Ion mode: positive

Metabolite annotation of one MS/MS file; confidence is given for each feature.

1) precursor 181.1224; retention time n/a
strong (>30%): 139.0750 [C8H11O2+ loss of C3H6] 93.0698 [C7H9+ loss of C4H8O2] 135.0806 [C9H11O+ loss of C2H6O] 55.0543 [C4H7+] 163.0750 123.0805 [C8H11O+ loss of C3H6O] 139.9918 97.1013 [C7H13+ loss of C4H4O2] 81.0695 [C6H9+] 95.9730 135.1177 [C10H15+ loss of CH2O2] 54.9468 107.0852 [C8H11+ loss of C3H6O2]
medium (5-30%): 97.9688 140.0203 72.0811 149.0708 121.1012 [C9H13+ loss of C2H4O2]
Ion C11H17O2+, likely [M+H]+ of C11H16O2; structure open. Confidence 0.90.
Structure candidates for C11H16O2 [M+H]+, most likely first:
Dihydroactinidiolide, CC1(C)CCCC2(C)OC(=O)C=C12 35%
other 65%

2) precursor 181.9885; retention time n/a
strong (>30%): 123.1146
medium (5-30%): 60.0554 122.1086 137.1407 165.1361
Not annotated.

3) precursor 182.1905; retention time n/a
strong (>30%): 182.1904 [C12H24N+ (precursor)]
medium (5-30%): 100.1126 [C6H14N+ loss of C6H10]
weak (<5%): 83.0856 [C6H11+ loss of C6H13N] 55.0541 [C4H7+] 113.1066
Composition C12H24N+; not identified further. Confidence 1.00.

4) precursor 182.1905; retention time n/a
strong (>30%): 182.1904 [C12H24N+ (precursor)]
medium (5-30%): 100.1116 [C6H14N+ loss of C6H10]
weak (<5%): 120.0808 83.0859 [C6H11+ loss of C6H13N] 141.9959
Composition C12H24N+; not identified further. Confidence 1.00.

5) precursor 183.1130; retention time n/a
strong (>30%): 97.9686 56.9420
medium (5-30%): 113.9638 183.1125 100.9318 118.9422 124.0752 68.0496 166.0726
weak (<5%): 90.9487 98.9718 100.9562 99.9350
Unknown.

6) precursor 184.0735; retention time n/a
strong (>30%): 184.0733 [C5H15NO4P+ (precursor)] 86.0965 [C5H12N+ loss of H3PO4]
medium (5-30%): 125.0001 [C2H6O4P+ loss of C3H9N] 60.0807 [C3H10N+ protonated trimethylamine]
weak (<5%): 166.0624 [C5H13NO3P+ loss of H2O] 71.0727 104.1068 [C5H14NO+ choline]
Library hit: Phosphocholine; C5H15NO4P; [M]+; C[N+](C)(C)CCOP(=O)(O)O. Belongs to Organonitrogen compounds.

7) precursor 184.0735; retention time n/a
strong (>30%): 184.0737 [C5H15NO4P+ (precursor)] 86.0966 [C5H12N+ loss of H3PO4]
medium (5-30%): 125.0000 [C2H6O4P+ loss of C3H9N] 60.0808 [C3H10N+ protonated trimethylamine]
weak (<5%): 54.0339 71.0729 166.0637 [C5H13NO3P+ loss of H2O] 81.0446 60.0562 56.9423 113.1071 98.9845 [H4O4P+ loss of C5H11N]
Putatively Phosphocholine (C5H15NO4P, [M]+): C[N+](C)(C)CCOP(=O)(O)O

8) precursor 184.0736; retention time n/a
strong (>30%): 184.0730 [C5H15NO4P+ (precursor)]
medium (5-30%): 86.0965 [C5H12N+ loss of H3PO4] 124.9998 [C2H6O4P+ loss of C3H9N] 97.1011 166.0539 73.0286
weak (<5%): 67.0540 [C5H7+] 60.0816 [C3H10N+] 128.0342 156.0837 72.9369 56.9422 156.1019 99.9589 167.1062 80.9510
Composition C5H15NO4P+; not identified further. Likely class: Organic phosphoric acids and derivatives. Confidence 0.99.

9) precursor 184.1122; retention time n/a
strong (>30%): 91.0542 [C7H7+ loss of C6H7N] 184.1122 [C13H14N+ (precursor)]
weak (<5%): 55.9332
Composition C13H14N+; not identified further. Confidence 0.98.

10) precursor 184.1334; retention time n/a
strong (>30%): 184.1329 [C10H18NO2+ (precursor)]
medium (5-30%): 118.0860 [C5H12NO2+ loss of C5H6]
weak (<5%): 58.0650 [C3H8N+] 80.0488 [C5H6N+] 142.0860 [C7H12NO2+ loss of C3H6] 66.0337 [C4H4N+] 167.0813 113.1072 72.0806 [C4H10N+] 114.1117 156.0415 74.0962 [C4H12N+] 86.0963 [C5H12N+ loss of C5H6O2] 119.0891 156.0798
Ion C10H18NO2+, likely [M+H]+ of C10H17NO2; structure open. Confidence 0.97.
Structure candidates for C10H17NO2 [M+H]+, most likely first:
4-methyl-2-(2-methylbut-3-yn-2-yloxy)morpholine, C#CC(C)(C)OC1CN(C)CCO1 16%
other 84%

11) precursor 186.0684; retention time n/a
strong (>30%): 168.0576 [C9H11ClN+ loss of H2O]
medium (5-30%): 151.0311 [C9H8Cl+ loss of H2O + NH3] 115.0544 100.9669
weak (<5%): 99.9600 59.9408
Ion C9H13ClNO+, likely [M+H]+ of C9H12ClNO; structure open. Likely class: Benzene and substituted derivatives. Confidence 0.92.
Structure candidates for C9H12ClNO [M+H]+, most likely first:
2-amino-1-(4-chlorophenyl)propan-1-ol, CC(N)C(O)c1ccc(Cl)cc1 7%
2-amino-1-(3-chlorophenyl)propan-1-ol, CC(N)C(O)c1cccc(Cl)c1 5%
other 88%

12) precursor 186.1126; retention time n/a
strong (>30%): 186.1124 [C9H16NO3+ (precursor)]
medium (5-30%): 168.1019 [C9H14NO2+ loss of H2O]
weak (<5%): 140.0834 100.9672 126.0915 [C7H12NO+ loss of C2H4O2] 151.0751 [C9H11O2+ loss of H2O + NH3] 124.1117 [C8H14N+ loss of CH2O3] 144.1014 [C7H14NO2+ loss of C2H2O] 85.0644 [C5H9O+] 67.0544 [C5H7+] 140.1068 [C8H14NO+ loss of CH2O2] 99.9595 59.9405 127.1438 141.9944 128.1457
Ion C9H16NO3+, likely [M+H]+ of C9H15NO3; structure open. Confidence 0.92.
Structure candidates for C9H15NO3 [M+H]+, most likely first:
Ecgonine, CN1C2CCC1C(C(=O)O)C(O)C2 39%
other 61%

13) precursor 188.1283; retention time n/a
strong (>30%): 188.1281 [C9H18NO3+ (precursor)]
medium (5-30%): 58.0652 [C3H8N+] 170.1172 [C9H16NO2+ loss of H2O]
weak (<5%): 120.0807 [C8H10N+ loss of CH8O3] 91.0544 [C7H7+ loss of C2H11NO3] 88.0218 160.0766 57.0723
Ion C9H18NO3+, likely [M+H]+ of C9H17NO3; structure open. Confidence 0.76.

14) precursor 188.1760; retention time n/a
strong (>30%): 72.0808 [C4H10N+] 188.1755 [C9H22N3O+ (precursor)] 100.0757 [C5H10NO+ loss of C4H12N2] 171.1495 [C9H19N2O+ loss of NH3]
medium (5-30%): 73.0287 88.0214 143.0824 117.1022 [C5H13N2O+ loss of C4H9N] 114.0913 [C6H12NO+ loss of C3H10N2] 72.0444 [C3H6NO+] 58.0650 [C3H8N+] 170.1648 [C9H20N3+ loss of H2O] 142.0861 147.0665 83.0124 97.0292 55.0544
weak (<5%): 89.0247
Tentative: N1-Acetylspermidine (C9H21N3O, [M+H]+), CC(=O)NCCCNCCCCN, or a close isomer.

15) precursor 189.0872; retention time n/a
strong (>30%): 189.0872 [C7H13N2O4+ (precursor)] 86.0599 [C4H8NO+]
medium (5-30%): 68.0498 [C4H6N+] 171.0762 [C7H11N2O3+ loss of H2O] 90.0175 58.0652 [C3H8N+] 56.0493 [C3H6N+]
weak (<5%): 136.0854
Ion C7H13N2O4+, likely [M+H]+ of C7H12N2O4; structure open. Likely class: Carboxylic acids and derivatives. Confidence 0.98.
Structure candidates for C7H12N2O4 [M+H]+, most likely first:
O=C(O)CNC(=O)C1CC(O)CN1 46%
other 54%

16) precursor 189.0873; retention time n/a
strong (>30%): 102.0548 [C4H8NO2+ loss of C3H5NO2] 72.0811 [C4H10N+]
medium (5-30%): 58.0650 [C3H8N+] 171.1251 56.0494 [C3H6N+] 189.0901 145.0974 [C6H13N2O2+ loss of CO2] 128.0526 103.9626 127.0694 90.0173 147.0607 74.0601 [C3H8NO+] 101.0707 [C4H9N2O+ loss of C3H4O3]
weak (<5%): 91.0545 143.1183 114.1115 138.9934
Ion C7H13N2O4+, likely [M+H]+ of C7H12N2O4; structure open. Likely class: Carboxylic acids and derivatives. Confidence 0.99.

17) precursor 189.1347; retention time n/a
strong (>30%): 189.1350 [C7H17N4O2+ (precursor)] 144.1133 [C6H14N3O+ loss of CH3NO] 172.1076 [C7H14N3O2+ loss of NH3] 84.0807 [C5H10N+]
medium (5-30%): 60.0808 [C3H10N+] 130.0864 [C6H12NO2+ loss of CH5N3] 83.0612 [C4H7N2+] 115.0948 172.1330 60.0556 71.0691 74.0709 81.0445 [C4H5N2+] 110.0711 [C5H8N3+ loss of C2H9NO2] 90.0180
weak (<5%): 117.1184 105.0700 111.0916 [C6H11N2+ loss of CH6N2O2]
Composition C7H17N4O2+; not identified further. Likely class: Carboxylic acids and derivatives. Confidence 1.00.

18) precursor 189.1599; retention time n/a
strong (>30%): 130.0861 [C6H12NO2+ loss of C3H9N] 84.0807 [C5H10N+] 189.1603 [C9H21N2O2+ (precursor)]
medium (5-30%): 144.1134 129.1030 [C6H13N2O+ loss of C3H8O] 161.0784 60.0807 [C3H10N+] 102.0909 [C5H12NO+ loss of C4H9NO] 95.0883 175.9761 171.0998 86.0597 [C4H8NO+] 70.0652 [C4H8N+]
weak (<5%): 144.1402
Composition C9H21N2O2+; not identified further. Confidence 1.00.

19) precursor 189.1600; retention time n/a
strong (>30%): 130.0861 [C6H12NO2+ loss of C3H9N] 189.1600 [C9H21N2O2+ (precursor)] 84.0807 [C5H10N+]
medium (5-30%): 60.0808 [C3H10N+] 70.0649 [C4H8N+] 102.0555 [C4H8NO2+ loss of C5H13N] 145.1004
weak (<5%): 171.0443 74.0708 88.9752 90.0175 161.1101 144.1124
Composition C9H21N2O2+; not identified further. Likely class: Carboxylic acids and derivatives. Confidence 1.00.

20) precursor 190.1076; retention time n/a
strong (>30%): 190.1072 [C8H16NO4+ (precursor)] 60.0807 [C3H10N+] 127.1427 118.0866 [C5H12NO2+ loss of C3H4O2] 131.0336 [C5H7O4+ loss of C3H9N] 113.1071
medium (5-30%): 69.0445 74.0962 [C4H12N+] 55.0313 181.1581 182.1897 144.1020 [C7H14NO2+ loss of CH2O2] 131.0694 [C6H11O3+ loss of C2H5NO] 132.1022 [C6H14NO2+ loss of C2H2O2] 72.0807 [C4H10N+] 148.9870 70.0478 101.1070
Composition C8H16NO4+; not identified further. Confidence 0.99.
